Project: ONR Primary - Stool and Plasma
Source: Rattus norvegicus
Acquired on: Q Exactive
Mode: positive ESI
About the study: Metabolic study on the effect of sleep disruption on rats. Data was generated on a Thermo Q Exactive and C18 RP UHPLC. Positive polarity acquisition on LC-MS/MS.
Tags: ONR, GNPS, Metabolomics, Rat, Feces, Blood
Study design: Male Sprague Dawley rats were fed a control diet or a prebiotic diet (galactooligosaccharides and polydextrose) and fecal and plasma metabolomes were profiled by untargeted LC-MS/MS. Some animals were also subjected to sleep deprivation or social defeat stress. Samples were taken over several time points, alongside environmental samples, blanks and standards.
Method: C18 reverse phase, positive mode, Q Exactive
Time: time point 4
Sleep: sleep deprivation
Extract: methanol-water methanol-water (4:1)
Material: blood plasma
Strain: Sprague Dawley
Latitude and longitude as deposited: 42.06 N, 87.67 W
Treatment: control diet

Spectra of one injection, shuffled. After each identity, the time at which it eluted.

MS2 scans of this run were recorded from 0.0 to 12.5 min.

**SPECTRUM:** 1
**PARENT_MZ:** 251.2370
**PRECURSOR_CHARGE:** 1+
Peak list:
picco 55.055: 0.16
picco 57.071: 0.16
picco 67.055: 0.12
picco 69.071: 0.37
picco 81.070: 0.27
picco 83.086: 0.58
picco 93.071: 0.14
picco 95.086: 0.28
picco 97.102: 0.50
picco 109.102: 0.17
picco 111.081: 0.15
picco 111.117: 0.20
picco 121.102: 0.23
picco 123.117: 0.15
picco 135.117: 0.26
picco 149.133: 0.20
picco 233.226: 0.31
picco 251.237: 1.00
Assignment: The ion is C17H31O+. Estimated probability 1.00. Retention 7.44 min.
Assigned peaks: 55.055 = C4H7+ (loss of C13H24O); 57.071 = C4H9+ (loss of C13H22O); 67.055 = C5H7+ (loss of C12H24O); 69.071 = C5H9+ (loss of C12H22O); 81.070 = C6H9+ (loss of C11H22O); 83.086 = C6H11+ (loss of C11H20O); 93.071 = C7H9+ (loss of C10H22O); 95.086 = C7H11+ (loss of C10H20O); 97.102 = C7H13+ (loss of C10H18O); 109.102 = C8H13+ (loss of C9H18O); 111.081 = C7H11O+ (loss of C10H20); 111.117 = C8H15+ (loss of C9H16O); 121.102 = C9H13+ (loss of C8H18O); 123.117 = C9H15+ (loss of C8H16O); 135.117 = C10H15+ (loss of C7H16O); 149.133 = C11H17+ (loss of C6H14O); 233.226 = C17H29+ (loss of H2O); 251.237 = C17H31O+ (precursor)

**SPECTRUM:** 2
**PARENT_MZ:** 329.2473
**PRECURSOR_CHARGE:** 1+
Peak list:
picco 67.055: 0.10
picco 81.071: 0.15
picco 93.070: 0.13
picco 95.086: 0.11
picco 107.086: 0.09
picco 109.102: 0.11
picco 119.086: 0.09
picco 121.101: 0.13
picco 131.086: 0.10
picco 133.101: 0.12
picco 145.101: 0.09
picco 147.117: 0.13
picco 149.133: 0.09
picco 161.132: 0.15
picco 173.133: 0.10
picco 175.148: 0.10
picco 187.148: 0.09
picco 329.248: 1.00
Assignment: Level 3: related to FA 22:5, with -H2 (-2.0157 Da). 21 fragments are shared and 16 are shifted. So [M+H]+ of C22H32O2. Likely change: two fewer hydrogens (one more ring or double bond). Treat the relationship as a lead only. Retention 7.74 min.
Assigned peaks: 81.071 = C6H9+; 93.070 = C7H9+; 95.086 = C7H11+; 107.086 = C8H11+; 109.102 = C8H13+; 119.086 = C9H11+; 121.101 = C9H13+; 131.086 = C10H11+ (loss of C12H22O2); 133.101 = C10H13+ (loss of C12H20O2); 145.101 = C11H13+ (loss of C11H20O2); 147.117 = C11H15+ (loss of C11H18O2); 149.133 = C11H17+ (loss of C11H16O2); 161.132 = C12H17+ (loss of C10H16O2); 173.133 = C13H17+ (loss of C9H16O2); 175.148 = C13H19+ (loss of C9H14O2); 187.148 = C14H19+ (loss of C8H14O2); 329.248 = C22H33O2+ (precursor)

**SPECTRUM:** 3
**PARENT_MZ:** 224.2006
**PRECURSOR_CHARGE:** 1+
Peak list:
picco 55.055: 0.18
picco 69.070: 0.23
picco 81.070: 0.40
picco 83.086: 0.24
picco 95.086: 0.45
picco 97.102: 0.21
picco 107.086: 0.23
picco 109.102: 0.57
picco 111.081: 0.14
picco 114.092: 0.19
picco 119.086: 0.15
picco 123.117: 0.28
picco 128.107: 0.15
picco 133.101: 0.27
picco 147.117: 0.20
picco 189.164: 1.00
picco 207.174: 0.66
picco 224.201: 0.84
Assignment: The ion is C14H26NO+. Estimated probability 0.98. Retention 7.30 min.
Assigned peaks: 55.055 = C4H7+ (loss of C10H19NO); 69.070 = C5H9+ (loss of C9H17NO); 81.070 = C6H9+ (loss of C8H17NO); 83.086 = C6H11+ (loss of C8H15NO); 95.086 = C7H11+ (loss of C7H15NO); 97.102 = C7H13+ (loss of C7H13NO); 107.086 = C8H11+ (loss of C6H15NO); 109.102 = C8H13+ (loss of C6H13NO); 111.081 = C7H11O+ (loss of C7H15N); 114.092 = C6H12NO+ (loss of C8H14); 119.086 = C9H11+ (loss of C5H15NO); 123.117 = C9H15+ (loss of C5H11NO); 128.107 = C7H14NO+ (loss of C7H12); 147.117 = C11H15+ (loss of C3H11NO); 189.164 = C14H21+ (loss of H2O + NH3); 207.174 = C14H23O+ (loss of NH3); 224.201 = C14H26NO+ (precursor)

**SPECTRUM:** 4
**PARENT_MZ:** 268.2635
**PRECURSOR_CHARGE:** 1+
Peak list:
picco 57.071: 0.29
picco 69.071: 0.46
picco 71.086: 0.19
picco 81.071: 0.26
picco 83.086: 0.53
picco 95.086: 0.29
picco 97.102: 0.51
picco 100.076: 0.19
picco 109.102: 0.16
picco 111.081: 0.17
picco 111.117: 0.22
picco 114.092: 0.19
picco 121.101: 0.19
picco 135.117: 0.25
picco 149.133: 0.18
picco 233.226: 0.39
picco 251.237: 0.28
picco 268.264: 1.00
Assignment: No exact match. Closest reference: FA 18:1 amide ([M+H]+ 282.2791), shifted by -14.0157 (-CH2). (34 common, 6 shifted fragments) That gives C17H33NO ([M+H]+). Likely change: one CH2 fewer (demethylated form or lower homolog). Retention 7.44 min.
Assigned peaks: 57.071 = C4H9+; 69.071 = C5H9+ (loss of C12H25NO); 71.086 = C5H11+ (loss of C12H23NO); 81.071 = C6H9+ (loss of C11H25NO); 83.086 = C6H11+ (loss of C11H23NO); 95.086 = C7H11+ (loss of C10H23NO); 97.102 = C7H13+ (loss of C10H21NO); 100.076 = C5H10NO+ (loss of C12H24); 109.102 = C8H13+ (loss of C9H21NO); 111.081 = C7H11O+ (loss of C10H23N); 111.117 = C8H15+ (loss of C9H19NO); 114.092 = C6H12NO+ (loss of C11H22); 121.101 = C9H13+ (loss of C8H21NO); 135.117 = C10H15+ (loss of C7H19NO); 233.226 = C17H29+ (loss of H2O + NH3); 251.237 = C17H31O+ (loss of NH3); 268.264 = C17H34NO+ (precursor)

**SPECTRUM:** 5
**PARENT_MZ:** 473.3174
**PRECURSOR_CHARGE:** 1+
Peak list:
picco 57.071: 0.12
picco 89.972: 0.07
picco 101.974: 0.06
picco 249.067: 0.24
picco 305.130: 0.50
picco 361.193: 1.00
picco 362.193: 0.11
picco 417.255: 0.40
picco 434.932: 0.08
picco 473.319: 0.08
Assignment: Ion C29H46O3P+, likely [M+H]+ of C29H45O3P; structure open. Class: Benzene and substituted derivatives. Estimated probability 0.92. Retention 9.04 min.
Assigned peaks: 57.071 = C4H9+; 249.067 = C13H14O3P+; 305.130 = C17H22O3P+ (loss of C12H24); 361.193 = C21H30O3P+ (loss of C8H16); 473.319 = C29H46O3P+ (precursor)
Possible structures for C29H45O3P [M+H]+ (probability): CC(C)(C)c1ccc(OP(C)(=O)Oc2ccc(C(C)(C)C)cc2C(C)(C)C)c(C(C)(C)C)c1 0.25; bis(2,4-ditert-butylphenyl) methyl phosphite, COP(Oc1ccc(C(C)(C)C)cc1C(C)(C)C)Oc1ccc(C(C)(C)C)cc1C(C)(C)C 0.14; Cc1cc(C(C)(C)C)c(OP(O)Oc2ccc(C(C)(C)C)cc2C(C)(C)C)c(C(C)(C)C)c1 0.11; not listed 0.50

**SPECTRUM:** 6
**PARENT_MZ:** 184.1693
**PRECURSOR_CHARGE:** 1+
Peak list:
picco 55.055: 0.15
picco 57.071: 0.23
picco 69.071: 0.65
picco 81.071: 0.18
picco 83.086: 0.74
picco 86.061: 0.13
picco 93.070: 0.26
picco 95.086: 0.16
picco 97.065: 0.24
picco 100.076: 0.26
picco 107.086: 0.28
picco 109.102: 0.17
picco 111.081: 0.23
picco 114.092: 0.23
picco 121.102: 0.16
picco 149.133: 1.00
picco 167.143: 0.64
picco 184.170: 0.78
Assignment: The ion is C11H22NO+. Estimated probability 0.99. Retention 7.81 min.
Assigned peaks: 55.055 = C4H7+ (loss of C7H15NO); 57.071 = C4H9+ (loss of C7H13NO); 69.071 = C5H9+ (loss of C6H13NO); 81.071 = C6H9+ (loss of C5H13NO); 83.086 = C6H11+ (loss of C5H11NO); 86.061 = C4H8NO+ (loss of C7H14); 93.070 = C7H9+ (loss of C4H13NO); 95.086 = C7H11+ (loss of C4H11NO); 97.065 = C6H9O+ (loss of C5H13N); 100.076 = C5H10NO+ (loss of C6H12); 107.086 = C8H11+ (loss of C3H11NO); 109.102 = C8H13+ (loss of C3H9NO); 111.081 = C7H11O+ (loss of C4H11N); 114.092 = C6H12NO+ (loss of C5H10); 121.102 = C9H13+ (loss of C2H9NO); 149.133 = C11H17+ (loss of H2O + NH3); 167.143 = C11H19O+ (loss of NH3); 184.170 = C11H22NO+ (precursor)
Possible structures for C11H23NO2 [M+H-H2O]+ (probability): 3-hydroxyundecanamide, CCCCCCCCC(O)CC(N)=O 0.23; not listed 0.77

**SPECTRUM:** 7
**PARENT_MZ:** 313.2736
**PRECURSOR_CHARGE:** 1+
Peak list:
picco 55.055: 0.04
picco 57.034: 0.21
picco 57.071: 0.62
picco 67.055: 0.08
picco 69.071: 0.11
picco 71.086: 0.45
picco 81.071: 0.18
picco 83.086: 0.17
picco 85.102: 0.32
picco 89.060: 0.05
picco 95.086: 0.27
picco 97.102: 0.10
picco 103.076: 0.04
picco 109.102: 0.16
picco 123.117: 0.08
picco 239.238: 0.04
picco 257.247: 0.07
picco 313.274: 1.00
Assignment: Lipid MG 16:0 (C19H38O4, [M+H-H2O]+); chains and positions are not fixed. Estimated probability 0.92. Retention 7.75 min.
Assigned peaks: 55.055 = C4H7+; 57.034 = C3H5O+; 57.071 = C4H9+; 67.055 = C5H7+; 69.071 = C5H9+; 71.086 = C5H11+; 81.071 = C6H9+; 83.086 = C6H11+; 85.102 = C6H13+; 95.086 = C7H11+; 97.102 = C7H13+; 103.076 = C5H11O2+; 109.102 = C8H13+; 123.117 = C9H15+ (loss of C10H22O3); 239.238 = C16H31O+ (loss of C3H6O2); 257.247 = C16H33O2+ (loss of C3H4O); 313.274 = C19H37O3+ (precursor)

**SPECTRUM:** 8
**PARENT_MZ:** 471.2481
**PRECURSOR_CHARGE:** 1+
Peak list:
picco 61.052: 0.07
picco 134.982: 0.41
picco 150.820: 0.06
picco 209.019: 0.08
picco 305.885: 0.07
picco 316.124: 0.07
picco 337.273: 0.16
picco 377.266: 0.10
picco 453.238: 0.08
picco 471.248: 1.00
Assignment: Ion C22H41NaO7P+, likely [M+Na]+ of C22H41O7P; structure open. Class: Glycerophospholipids. Estimated probability 0.91. Retention 6.68 min.
Assigned peaks: 134.982 = CH5NaO4P+; 209.019 = C4H11NaO6P+; 377.266 = C21H38NaO4+ (loss of CH3O3P); 453.238 = C22H39NaO6P+ (loss of H2O); 471.248 = C22H41NaO7P+ (precursor)
Possible structures for C22H41O7P [M+Na]+ (probability): CCCCCC=CCC=CCCCCCCCC(=O)OCC(O)COP(=O)(O)OC 0.45; CCCCCC=CCC=CCCCCCCCC(=O)OC(CO)COP(=O)(O)OC (in silico) 0.05; not listed 0.50

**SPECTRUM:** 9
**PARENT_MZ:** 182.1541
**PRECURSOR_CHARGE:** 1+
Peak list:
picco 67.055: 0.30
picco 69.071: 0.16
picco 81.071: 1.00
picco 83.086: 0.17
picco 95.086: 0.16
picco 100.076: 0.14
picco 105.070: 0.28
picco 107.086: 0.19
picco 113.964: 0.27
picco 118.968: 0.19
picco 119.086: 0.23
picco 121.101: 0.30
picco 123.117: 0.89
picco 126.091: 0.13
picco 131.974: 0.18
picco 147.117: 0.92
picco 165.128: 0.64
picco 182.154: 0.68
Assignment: The ion is C11H20NO+. Estimated probability 0.97. Retention 6.65 min.
Assigned peaks: 67.055 = C5H7+ (loss of C6H13NO); 69.071 = C5H9+ (loss of C6H11NO); 81.071 = C6H9+ (loss of C5H11NO); 83.086 = C6H11+ (loss of C5H9NO); 95.086 = C7H11+ (loss of C4H9NO); 100.076 = C5H10NO+ (loss of C6H10); 105.070 = C8H9+ (loss of C3H11NO); 107.086 = C8H11+ (loss of C3H9NO); 119.086 = C9H11+ (loss of C2H9NO); 121.101 = C9H13+ (loss of C2H7NO); 123.117 = C9H15+ (loss of C2H5NO); 126.091 = C7H12NO+ (loss of C4H8); 147.117 = C11H15+ (loss of H2O + NH3); 165.128 = C11H17O+ (loss of NH3); 182.154 = C11H20NO+ (precursor)

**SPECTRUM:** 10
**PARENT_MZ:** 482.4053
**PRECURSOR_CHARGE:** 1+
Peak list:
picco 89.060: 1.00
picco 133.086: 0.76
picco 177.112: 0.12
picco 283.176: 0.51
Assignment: Ion C25H56NO7+, likely [M+NH4]+ of C25H52O7; structure open. Class: Organooxygen compounds. Estimated probability 0.93. Retention 7.37 min.
Assigned peaks: 283.176 = C12H27O7+ (loss of C13H29N)
Possible structures for C25H52O7 [M+NH4]+ (probability): CCCCCCCCCCCCCOCCOCCOCCOCCOCCOCCO 0.28; CCCCCCCCCCCC(C)OCCOCCOCCOCCOCCOCCO (in silico) 0.06; not listed 0.66

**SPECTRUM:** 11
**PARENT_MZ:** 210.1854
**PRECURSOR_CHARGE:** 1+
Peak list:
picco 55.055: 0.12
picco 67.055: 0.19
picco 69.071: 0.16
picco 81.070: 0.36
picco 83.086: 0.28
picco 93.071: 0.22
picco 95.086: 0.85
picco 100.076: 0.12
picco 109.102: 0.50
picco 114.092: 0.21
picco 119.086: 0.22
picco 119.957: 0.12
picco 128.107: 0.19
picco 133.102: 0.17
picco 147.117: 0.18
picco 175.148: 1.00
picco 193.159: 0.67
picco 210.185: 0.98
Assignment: The ion is C13H24NO+. Estimated probability 0.96. Retention 7.32 min.
Assigned peaks: 55.055 = C4H7+ (loss of C9H17NO); 67.055 = C5H7+ (loss of C8H17NO); 69.071 = C5H9+ (loss of C8H15NO); 81.070 = C6H9+ (loss of C7H15NO); 83.086 = C6H11+ (loss of C7H13NO); 93.071 = C7H9+ (loss of C6H15NO); 95.086 = C7H11+ (loss of C6H13NO); 100.076 = C5H10NO+ (loss of C8H14); 109.102 = C8H13+ (loss of C5H11NO); 114.092 = C6H12NO+ (loss of C7H12); 128.107 = C7H14NO+ (loss of C6H10); 133.102 = C10H13+ (loss of C3H11NO); 147.117 = C11H15+ (loss of C2H9NO); 175.148 = C13H19+ (loss of H2O + NH3); 193.159 = C13H21O+ (loss of NH3); 210.185 = C13H24NO+ (precursor)

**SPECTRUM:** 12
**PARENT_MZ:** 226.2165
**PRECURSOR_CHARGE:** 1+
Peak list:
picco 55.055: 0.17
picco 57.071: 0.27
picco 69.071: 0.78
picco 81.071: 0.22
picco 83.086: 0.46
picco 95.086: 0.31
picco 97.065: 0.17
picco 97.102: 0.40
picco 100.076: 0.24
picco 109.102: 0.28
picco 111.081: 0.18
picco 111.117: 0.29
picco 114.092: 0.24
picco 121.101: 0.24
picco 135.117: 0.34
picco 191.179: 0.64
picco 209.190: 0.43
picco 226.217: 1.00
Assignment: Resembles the [M+H]+ spectrum of FA 18:1 amide (m/z 282.2791); the precursor differs by -C4H8. (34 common, 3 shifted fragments) Formula C14H27NO, [M+H]+. Suggests C4H8 fewer (shorter chain). Retention 6.29 min.
Assigned peaks: 55.055 = C4H7+ (loss of C10H21NO); 57.071 = C4H9+ (loss of C10H19NO); 69.071 = C5H9+ (loss of C9H19NO); 81.071 = C6H9+ (loss of C8H19NO); 83.086 = C6H11+ (loss of C8H17NO); 95.086 = C7H11+ (loss of C7H17NO); 97.065 = C6H9O+ (loss of C8H19N); 97.102 = C7H13+ (loss of C7H15NO); 100.076 = C5H10NO+ (loss of C9H18); 109.102 = C8H13+ (loss of C6H15NO); 111.081 = C7H11O+ (loss of C7H17N); 111.117 = C8H15+ (loss of C6H13NO); 114.092 = C6H12NO+ (loss of C8H16); 121.101 = C9H13+ (loss of C5H15NO); 191.179 = C14H23+ (loss of H2O + NH3); 209.190 = C14H25O+ (loss of NH3); 226.217 = C14H28NO+ (precursor)

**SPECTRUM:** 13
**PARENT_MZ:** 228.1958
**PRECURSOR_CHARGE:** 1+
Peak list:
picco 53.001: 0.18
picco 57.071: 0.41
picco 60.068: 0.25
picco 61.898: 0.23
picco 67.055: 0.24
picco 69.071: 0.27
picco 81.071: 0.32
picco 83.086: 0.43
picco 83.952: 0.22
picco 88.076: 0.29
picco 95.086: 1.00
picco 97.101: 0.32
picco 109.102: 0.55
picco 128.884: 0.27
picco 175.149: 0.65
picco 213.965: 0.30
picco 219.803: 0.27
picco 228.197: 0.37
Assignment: The ion is C13H26NO2+. Estimated probability 0.99. Retention 6.98 min.
Assigned peaks: 57.071 = C4H9+ (loss of C9H17NO2); 69.071 = C5H9+ (loss of C8H17NO2); 81.071 = C6H9+ (loss of C7H17NO2); 83.086 = C6H11+ (loss of C7H15NO2); 88.076 = C4H10NO+ (loss of C9H16O); 95.086 = C7H11+ (loss of C6H15NO2); 97.101 = C7H13+ (loss of C6H13NO2); 109.102 = C8H13+ (loss of C5H13NO2); 175.149 = C13H19+ (loss of 2 H2O + NH3); 228.197 = C13H26NO2+ (precursor)

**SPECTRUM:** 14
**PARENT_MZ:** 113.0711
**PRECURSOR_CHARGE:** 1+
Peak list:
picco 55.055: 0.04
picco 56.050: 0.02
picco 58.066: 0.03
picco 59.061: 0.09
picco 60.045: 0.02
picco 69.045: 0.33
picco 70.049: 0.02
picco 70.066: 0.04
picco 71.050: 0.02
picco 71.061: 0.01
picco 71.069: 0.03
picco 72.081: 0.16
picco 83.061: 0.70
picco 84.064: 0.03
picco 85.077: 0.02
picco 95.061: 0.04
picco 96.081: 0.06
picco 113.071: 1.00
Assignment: The ion is C5H9N2O+. Estimated probability 1.00. Retention 11.78 min.
Assigned peaks: 55.055 = C4H7+ (loss of CH2N2O); 58.066 = C3H8N+ (loss of C2HNO); 59.061 = C2H7N2+ (loss of C3H2O); 69.045 = C3H5N2+ (loss of C2H4O); 70.066 = C4H8N+ (loss of HNCO); 83.061 = C4H7N2+ (loss of CH2O); 95.061 = C5H7N2+ (loss of H2O); 113.071 = C5H9N2O+ (precursor)
Possible structures for C5H8N2O [M+H]+ (probability): OCCn1ccnc1 0.14; not listed 0.86

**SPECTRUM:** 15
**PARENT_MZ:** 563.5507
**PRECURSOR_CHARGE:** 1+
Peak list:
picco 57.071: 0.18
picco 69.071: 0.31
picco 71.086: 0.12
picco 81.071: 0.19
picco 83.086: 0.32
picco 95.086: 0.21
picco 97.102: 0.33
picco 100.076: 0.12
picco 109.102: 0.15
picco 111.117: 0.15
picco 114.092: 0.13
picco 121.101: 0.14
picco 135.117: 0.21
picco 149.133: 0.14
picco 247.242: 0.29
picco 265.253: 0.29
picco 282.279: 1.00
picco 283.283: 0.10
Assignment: The ion is C36H71N2O2+. Class: Fatty Acyls. Estimated probability 1.00. Retention 7.79 min.
Assigned peaks: 57.071 = C4H9+; 69.071 = C5H9+; 71.086 = C5H11+; 81.071 = C6H9+; 83.086 = C6H11+; 95.086 = C7H11+; 97.102 = C7H13+; 100.076 = C5H10NO+; 109.102 = C8H13+; 111.117 = C8H15+; 114.092 = C6H12NO+; 121.101 = C9H13+; 135.117 = C10H15+; 149.133 = C11H17+; 247.242 = C18H31+; 265.253 = C18H33O+; 282.279 = C18H36NO+

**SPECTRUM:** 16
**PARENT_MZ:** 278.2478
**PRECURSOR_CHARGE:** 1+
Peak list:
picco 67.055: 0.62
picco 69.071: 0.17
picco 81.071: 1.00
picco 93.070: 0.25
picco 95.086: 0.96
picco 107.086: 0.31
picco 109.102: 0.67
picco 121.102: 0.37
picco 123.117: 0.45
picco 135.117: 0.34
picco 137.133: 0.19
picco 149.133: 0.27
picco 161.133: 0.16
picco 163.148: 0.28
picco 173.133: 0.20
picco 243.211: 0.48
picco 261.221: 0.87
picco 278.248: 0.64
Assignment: The ion is C18H32NO+. Estimated probability 0.96. Retention 6.85 min.
Assigned peaks: 67.055 = C5H7+; 69.071 = C5H9+; 81.071 = C6H9+ (loss of C12H23NO); 93.070 = C7H9+ (loss of C11H23NO); 95.086 = C7H11+ (loss of C11H21NO); 107.086 = C8H11+ (loss of C10H21NO); 109.102 = C8H13+ (loss of C10H19NO); 121.102 = C9H13+ (loss of C9H19NO); 123.117 = C9H15+ (loss of C9H17NO); 135.117 = C10H15+ (loss of C8H17NO); 137.133 = C10H17+ (loss of C8H15NO); 149.133 = C11H17+ (loss of C7H15NO); 161.133 = C12H17+ (loss of C6H15NO); 163.148 = C12H19+ (loss of C6H13NO); 243.211 = C18H27+ (loss of H2O + NH3); 261.221 = C18H29O+ (loss of NH3); 278.248 = C18H32NO+ (precursor)

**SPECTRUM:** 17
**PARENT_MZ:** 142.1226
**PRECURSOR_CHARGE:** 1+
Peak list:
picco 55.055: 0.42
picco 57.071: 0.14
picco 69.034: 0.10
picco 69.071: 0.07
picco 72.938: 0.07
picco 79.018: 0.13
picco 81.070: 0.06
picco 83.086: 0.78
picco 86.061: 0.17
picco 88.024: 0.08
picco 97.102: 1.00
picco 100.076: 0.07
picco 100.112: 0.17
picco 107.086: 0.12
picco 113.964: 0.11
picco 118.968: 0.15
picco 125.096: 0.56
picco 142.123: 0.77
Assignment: The ion is C8H16NO+. Estimated probability 0.99. Retention 7.12 min.
Assigned peaks: 55.055 = C4H7+ (loss of C4H9NO); 57.071 = C4H9+ (loss of C4H7NO); 69.034 = C4H5O+ (loss of C4H11N); 69.071 = C5H9+ (loss of C3H7NO); 81.070 = C6H9+ (loss of C2H7NO); 83.086 = C6H11+ (loss of C2H5NO); 86.061 = C4H8NO+ (loss of C4H8); 97.102 = C7H13+ (loss of CH3NO); 100.076 = C5H10NO+ (loss of C3H6); 100.112 = C6H14N+ (loss of C2H2O); 107.086 = C8H11+ (loss of H2O + NH3); 125.096 = C8H13O+ (loss of NH3); 142.123 = C8H16NO+ (precursor)

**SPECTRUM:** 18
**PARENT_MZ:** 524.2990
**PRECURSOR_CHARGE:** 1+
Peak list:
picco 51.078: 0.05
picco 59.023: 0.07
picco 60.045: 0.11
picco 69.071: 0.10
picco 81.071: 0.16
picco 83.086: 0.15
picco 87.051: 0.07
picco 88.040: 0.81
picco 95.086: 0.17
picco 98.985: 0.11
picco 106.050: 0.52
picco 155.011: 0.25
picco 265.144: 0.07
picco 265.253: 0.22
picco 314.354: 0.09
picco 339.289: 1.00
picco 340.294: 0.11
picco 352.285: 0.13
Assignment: Tentative: LPS 18:1 (C24H46NO9P, [M+H]+). Double-bond position and branching are not determined. Retention 6.26 min.
Assigned peaks: 81.071 = C6H9+; 88.040 = C3H6NO2+; 98.985 = H4O4P+; 106.050 = C3H8NO3+; 155.011 = C3H8O5P+; 265.253 = C18H33O+; 339.289 = C21H39O3+ (loss of C3H8NO6P); 352.285 = C21H38NO3+ (loss of C3H9O6P)

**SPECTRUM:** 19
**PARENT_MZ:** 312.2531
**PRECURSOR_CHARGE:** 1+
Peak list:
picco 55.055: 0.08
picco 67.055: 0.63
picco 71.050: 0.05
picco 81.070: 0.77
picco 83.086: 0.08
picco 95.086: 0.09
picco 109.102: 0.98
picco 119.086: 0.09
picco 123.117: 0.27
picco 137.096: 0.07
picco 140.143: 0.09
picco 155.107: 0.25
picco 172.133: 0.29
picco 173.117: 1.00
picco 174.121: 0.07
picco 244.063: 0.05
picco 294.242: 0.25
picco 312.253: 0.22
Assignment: The ion is C18H34NO3+. Estimated probability 0.95. Retention 7.01 min.
Assigned peaks: 55.055 = C4H7+; 67.055 = C5H7+; 71.050 = C4H7O+; 81.070 = C6H9+; 83.086 = C6H11+; 95.086 = C7H11+; 109.102 = C8H13+; 119.086 = C9H11+ (loss of C9H23NO3); 123.117 = C9H15+ (loss of C9H19NO3); 137.096 = C9H13O+ (loss of C9H21NO2); 140.143 = C9H18N+ (loss of C9H16O3); 155.107 = C9H15O2+ (loss of C9H19NO); 172.133 = C9H18NO2+ (loss of C9H16O); 173.117 = C9H17O3+ (loss of C9H17N); 294.242 = C18H32NO2+ (loss of H2O); 312.253 = C18H34NO3+ (precursor)
